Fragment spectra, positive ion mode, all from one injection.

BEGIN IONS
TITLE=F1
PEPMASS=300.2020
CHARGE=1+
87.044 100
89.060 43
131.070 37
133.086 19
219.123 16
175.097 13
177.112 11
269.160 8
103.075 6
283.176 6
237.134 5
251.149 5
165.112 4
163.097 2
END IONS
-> Ion C12H30NO7+, likely [M+NH4]+ of C12H26O7; structure open. Retention 218 s.
Ranked candidates for C12H26O7 [M+NH4]+: COC(COCCOCCOCCOCCO)OC, p=0.27; none of these, p=0.73
Fragment ions: 283.176 C12H27O7+; 269.160 C11H25O7+; 251.149 C11H23O6+; 237.134 C10H21O6+; 219.123 C10H19O5+; 131.070 C6H11O3+; 103.075 C5H11O2+; 89.060 C4H9O2+; 87.044 C4H7O2+

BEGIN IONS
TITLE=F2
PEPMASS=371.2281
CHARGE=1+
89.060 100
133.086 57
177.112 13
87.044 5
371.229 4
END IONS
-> Ion formula C16H35O9+; adduct and structure open. Class: Organooxygen compounds. Retention 226 s.
Fragment ions: 371.229 precursor; 89.060 C4H9O2+; 87.044 C4H7O2+

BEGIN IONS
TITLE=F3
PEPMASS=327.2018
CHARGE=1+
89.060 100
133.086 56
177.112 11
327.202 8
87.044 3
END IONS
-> Ion formula C14H31O8+; adduct and structure open. Class: Organooxygen compounds. Retention 210 s.
Fragment ions: 327.202 precursor; 89.060 C4H9O2+

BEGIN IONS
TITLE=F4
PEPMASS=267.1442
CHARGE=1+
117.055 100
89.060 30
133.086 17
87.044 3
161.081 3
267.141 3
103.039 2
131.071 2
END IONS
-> Ion formula C11H23O7+; adduct and structure open. Retention 196 s.
Fragment ions: 267.141 precursor; 117.055 C5H9O3+; 89.060 C4H9O2+

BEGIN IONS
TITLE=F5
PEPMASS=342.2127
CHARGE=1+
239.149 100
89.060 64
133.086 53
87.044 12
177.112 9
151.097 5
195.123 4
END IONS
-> Ion C14H32NO8+, likely [M+NH4]+ of C14H28O8; structure open. Retention 221 s.
Ranked candidates for C14H28O8 [M+NH4]+: COC(=O)CCOCCOCCOCCOCCOCCO, p=0.05; CC(C)(OCCOCCOCCOCCOCCO)C(=O)O (in silico), p=0.04; formylmethyl hexaethylene glycol, O=CCOCCOCCOCCOCCOCCOCCO, p=0.03; none of these, p=0.88
Fragment ions: 239.149 C10H23O6+; 151.097 C6H15O4+; 89.060 C4H9O2+; 87.044 C4H7O2+

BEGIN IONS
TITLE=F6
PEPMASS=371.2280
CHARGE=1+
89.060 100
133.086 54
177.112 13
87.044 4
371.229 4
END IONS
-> Ion formula C16H35O9+; adduct and structure open. Retention 220 s.
Fragment ions: 371.229 precursor; 89.060 C4H9O2+

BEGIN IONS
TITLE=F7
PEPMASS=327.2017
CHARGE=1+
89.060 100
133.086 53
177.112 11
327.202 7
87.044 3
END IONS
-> Ion formula C14H31O8+; adduct and structure open. Retention 203 s.
Fragment ions: 327.202 precursor; 89.060 C4H9O2+

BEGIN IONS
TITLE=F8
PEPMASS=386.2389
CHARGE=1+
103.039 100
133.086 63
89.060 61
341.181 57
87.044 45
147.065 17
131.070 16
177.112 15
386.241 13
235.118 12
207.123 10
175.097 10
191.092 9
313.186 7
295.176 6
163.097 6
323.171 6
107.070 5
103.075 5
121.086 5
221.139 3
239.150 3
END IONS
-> Ion C16H36NO9+, likely [M+NH4]+ of C16H32O9; structure open. Retention 198 s.
Ranked candidates for C16H32O9 [M+NH4]+: CCOC(=O)COCCOCCOCCOCCOCCOCCO, p=0.14; none of these, p=0.86
Fragment ions: 386.241 precursor; 341.181 C14H29O9+; 323.171 C14H27O8+; 313.186 C13H29O8+; 295.176 C13H27O7+; 207.123 C9H19O5+; 191.092 C8H15O5+; 175.097 C8H15O4+; 163.097 C7H15O4+; 147.065 C6H11O4+; 131.070 C6H11O3+; 121.086 C5H13O3+; 107.070 C4H11O3+; 103.075 C5H11O2+; 103.039 C4H7O3+; 89.060 C4H9O2+; 87.044 C4H7O2+

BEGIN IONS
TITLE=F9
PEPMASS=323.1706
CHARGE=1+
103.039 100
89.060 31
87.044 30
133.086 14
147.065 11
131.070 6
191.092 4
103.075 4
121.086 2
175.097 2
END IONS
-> Ion formula C14H27O8+; adduct and structure open. Retention 196 s.
Ranked candidates for C14H26O8 [M+H]+: 1,4,7,10,13,16,19-heptaoxacyclohenicosan-2-one, O=C1COCCOCCOCCOCCOCCOCCO1, p=0.43; none of these, p=0.57
Fragment ions: 191.092 C8H15O5+; 147.065 C6H11O4+; 131.070 C6H11O3+; 103.075 C5H11O2+; 103.039 C4H7O3+; 89.060 C4H9O2+; 87.044 C4H7O2+

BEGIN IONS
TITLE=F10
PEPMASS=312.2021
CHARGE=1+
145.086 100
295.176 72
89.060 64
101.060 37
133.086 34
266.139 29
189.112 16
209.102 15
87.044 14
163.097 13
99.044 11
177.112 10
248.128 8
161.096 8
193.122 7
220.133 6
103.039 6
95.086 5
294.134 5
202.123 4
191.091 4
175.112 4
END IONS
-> Ion C13H30NO7+, likely [M+NH4]+ of C13H26O7; structure open. Retention 206 s.
Ranked candidates for C13H26O7 [M+NH4]+: CCOC(=O)CCOCCOCCOCCOCCO, p=0.22; none of these, p=0.78
Fragment ions: 295.176 C13H27O7+; 209.102 C8H17O6+; 193.122 C12H17O2+; 163.097 C7H15O4+; 161.096 C11H13O+; 145.086 C7H13O3+; 103.039 C4H7O3+; 101.060 C5H9O2+; 99.044 C5H7O2+; 95.086 C7H11+; 89.060 C4H9O2+; 87.044 C4H7O2+

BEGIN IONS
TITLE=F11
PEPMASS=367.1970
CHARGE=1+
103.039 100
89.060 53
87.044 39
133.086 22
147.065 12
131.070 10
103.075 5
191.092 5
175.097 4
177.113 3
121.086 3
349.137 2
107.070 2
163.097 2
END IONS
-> Ion C16H31O9+, likely [M+H]+ of C16H30O9; structure open. Retention 210 s.
Ranked candidates for C16H30O9 [M+H]+: O=C1COCCOCCOCCOCCOCCOCCOCCO1 (in silico), p=0.17; none of these, p=0.83
Fragment ions: 191.092 C8H15O5+; 147.065 C6H11O4+; 131.070 C6H11O3+; 103.075 C5H11O2+; 103.039 C4H7O3+; 89.060 C4H9O2+; 87.044 C4H7O2+

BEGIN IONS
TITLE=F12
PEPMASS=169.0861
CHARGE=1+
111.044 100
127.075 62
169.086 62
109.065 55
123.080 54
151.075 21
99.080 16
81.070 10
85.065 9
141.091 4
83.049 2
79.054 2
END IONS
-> Ion C9H13O3+, likely [M+H]+ of C9H12O3; structure open. Retention 211 s.
Ranked candidates for C9H12O3 [M+H]+: 3-methyl-2-(3-oxobutyl)-2H-furan-5-one, CC(=O)CCC1OC(=O)C=C1C, p=0.22; 3,5-dimethyl-5-(2-oxopropyl)furan-2-one, CC(=O)CC1(C)C=C(C)C(=O)O1, p=0.10; CC(=O)CCC1=C(C)COC1=O (in silico), p=0.05; none of these, p=0.63
Fragment ions: 169.086 precursor; 151.075 C9H11O2+; 127.075 C7H11O2+; 123.080 C8H11O+; 111.044 C6H7O2+; 109.065 C7H9O+; 99.080 C6H11O+; 85.065 C5H9O+; 81.070 C6H9+

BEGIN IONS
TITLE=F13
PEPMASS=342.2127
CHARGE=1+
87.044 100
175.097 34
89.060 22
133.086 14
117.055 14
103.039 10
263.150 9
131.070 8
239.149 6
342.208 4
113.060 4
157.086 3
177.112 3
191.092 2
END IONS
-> Ion C14H32NO8+, likely [M+NH4]+ of C14H28O8; structure open. Retention 227 s.
Ranked candidates for C14H28O8 [M+NH4]+: formylmethyl hexaethylene glycol, O=CCOCCOCCOCCOCCOCCOCCO, p=0.20; O=C(O)CCCOCCOCCOCCOCCOCCO (in silico), p=0.04; 1,4,7,10,13,16-hexaoxacycloicosane-18,19-diol, OC1COCCOCCOCCOCCOCCOCC1O, p=0.04; none of these, p=0.72
Fragment ions: 263.150 C12H23O6+; 239.149 C10H23O6+; 175.097 C8H15O4+; 131.070 C6H11O3+; 117.055 C5H9O3+; 103.039 C4H7O3+; 89.060 C4H9O2+; 87.044 C4H7O2+

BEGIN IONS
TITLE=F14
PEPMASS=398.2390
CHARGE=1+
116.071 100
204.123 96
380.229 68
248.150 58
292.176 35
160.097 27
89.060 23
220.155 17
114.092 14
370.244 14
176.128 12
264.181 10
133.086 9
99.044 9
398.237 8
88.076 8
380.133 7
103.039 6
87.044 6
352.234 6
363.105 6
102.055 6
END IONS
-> Ion C17H36NO9+, likely [M+H]+ of C17H35NO9; structure open. Retention 208 s.
Ranked candidates for C17H35NO9 [M+H]+: O=CN(CCOCCOCCOCCO)CCOCCOCCOCCO (in silico), p=0.12; none of these, p=0.88
Fragment ions: 398.237 precursor; 380.229 C17H34NO8+; 370.244 C16H36NO8+; 352.234 C16H34NO7+; 292.176 C13H26NO6+; 264.181 C12H26NO5+; 248.150 C11H22NO5+; 220.155 C10H22NO4+; 204.123 C9H18NO4+; 176.128 C8H18NO3+; 160.097 C7H14NO3+; 116.071 C5H10NO2+; 114.092 C6H12NO+; 103.039 C4H7O3+; 102.055 C4H8NO2+; 99.044 C5H7O2+; 89.060 C4H9O2+; 88.076 C4H10NO+; 87.044 C4H7O2+

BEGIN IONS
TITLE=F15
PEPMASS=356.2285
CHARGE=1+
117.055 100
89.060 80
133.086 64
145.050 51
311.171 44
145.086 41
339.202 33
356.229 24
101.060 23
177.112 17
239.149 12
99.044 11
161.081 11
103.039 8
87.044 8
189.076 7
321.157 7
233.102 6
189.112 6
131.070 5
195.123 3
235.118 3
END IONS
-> Ion C15H34NO8+, likely [M+NH4]+ of C15H30O8; structure open. Retention 223 s.
Ranked candidates for C15H30O8 [M+NH4]+: CCOC(=O)CCOCCOCCOCCOCCOCCO, p=0.49; none of these, p=0.51
Fragment ions: 356.229 precursor; 339.202 C15H31O8+; 311.171 C13H27O8+; 239.149 C10H23O6+; 189.112 C9H17O4+; 189.076 C8H13O5+; 161.081 C7H13O4+; 145.086 C7H13O3+; 145.050 C6H9O4+; 131.070 C6H11O3+; 117.055 C5H9O3+; 103.039 C4H7O3+; 101.060 C5H9O2+; 99.044 C5H7O2+; 89.060 C4H9O2+; 87.044 C4H7O2+

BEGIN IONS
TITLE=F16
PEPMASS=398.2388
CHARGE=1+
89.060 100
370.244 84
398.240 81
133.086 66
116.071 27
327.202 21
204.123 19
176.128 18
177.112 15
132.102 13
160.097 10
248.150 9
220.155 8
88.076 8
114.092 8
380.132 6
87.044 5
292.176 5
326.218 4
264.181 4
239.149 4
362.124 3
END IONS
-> Tentative composition C17H36NO9+. Retention 219 s.
Fragment ions: 398.240 precursor; 370.244 C16H36NO8+; 327.202 C14H31O8+; 326.218 C14H32NO7+; 292.176 C13H26NO6+; 264.181 C12H26NO5+; 248.150 C11H22NO5+; 220.155 C10H22NO4+; 204.123 C9H18NO4+; 176.128 C8H18NO3+; 160.097 C7H14NO3+; 132.102 C6H14NO2+; 116.071 C5H10NO2+; 114.092 C6H12NO+; 89.060 C4H9O2+; 88.076 C4H10NO+; 87.044 C4H7O2+

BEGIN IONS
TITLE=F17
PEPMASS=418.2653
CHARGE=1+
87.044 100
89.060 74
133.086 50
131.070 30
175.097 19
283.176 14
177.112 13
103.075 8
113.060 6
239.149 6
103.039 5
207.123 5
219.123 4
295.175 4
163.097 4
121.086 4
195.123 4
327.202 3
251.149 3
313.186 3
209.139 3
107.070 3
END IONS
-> Ion C17H40NO10+, likely [M+NH4]+ of C17H36O10; structure open. Retention 224 s.
Fragment ions: 283.176 C12H27O7+; 239.149 C10H23O6+; 207.123 C9H19O5+; 175.097 C8H15O4+; 131.070 C6H11O3+; 113.060 C6H9O2+; 103.075 C5H11O2+; 103.039 C4H7O3+; 89.060 C4H9O2+; 87.044 C4H7O2+

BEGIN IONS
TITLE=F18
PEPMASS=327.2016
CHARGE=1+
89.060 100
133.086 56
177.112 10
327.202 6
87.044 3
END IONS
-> Ion formula C14H31O8+; adduct and structure open. Retention 216 s.
Fragment ions: 327.202 precursor; 89.060 C4H9O2+

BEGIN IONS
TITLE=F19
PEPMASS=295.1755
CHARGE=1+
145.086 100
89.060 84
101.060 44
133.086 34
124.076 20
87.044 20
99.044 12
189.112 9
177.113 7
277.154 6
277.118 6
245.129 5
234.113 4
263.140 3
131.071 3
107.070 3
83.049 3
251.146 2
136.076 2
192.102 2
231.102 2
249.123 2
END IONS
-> Ion formula C13H27O7+; adduct and structure open. Retention 207 s.
Fragment ions: 189.112 C9H17O4+; 145.086 C7H13O3+; 101.060 C5H9O2+; 99.044 C5H7O2+; 89.060 C4H9O2+; 87.044 C4H7O2+

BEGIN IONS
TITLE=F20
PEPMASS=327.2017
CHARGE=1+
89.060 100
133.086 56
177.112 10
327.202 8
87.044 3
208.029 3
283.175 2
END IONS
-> Best structure, with high confidence: heptaethylene glycol, OCCOCCOCCOCCOCCOCCOCCO (C14H30O8, [M+H]+). Retention 223 s.
Ranked candidates for C14H30O8 [M+H]+: heptaethylene glycol, OCCOCCOCCOCCOCCOCCOCCO, p=0.98; none of these, p=0.02
Fragment ions: 327.202 precursor; 89.060 C4H9O2+ from *CCOCCO

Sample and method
Source given for the study: environmental samples
Acquired on: Q Exactive
Material: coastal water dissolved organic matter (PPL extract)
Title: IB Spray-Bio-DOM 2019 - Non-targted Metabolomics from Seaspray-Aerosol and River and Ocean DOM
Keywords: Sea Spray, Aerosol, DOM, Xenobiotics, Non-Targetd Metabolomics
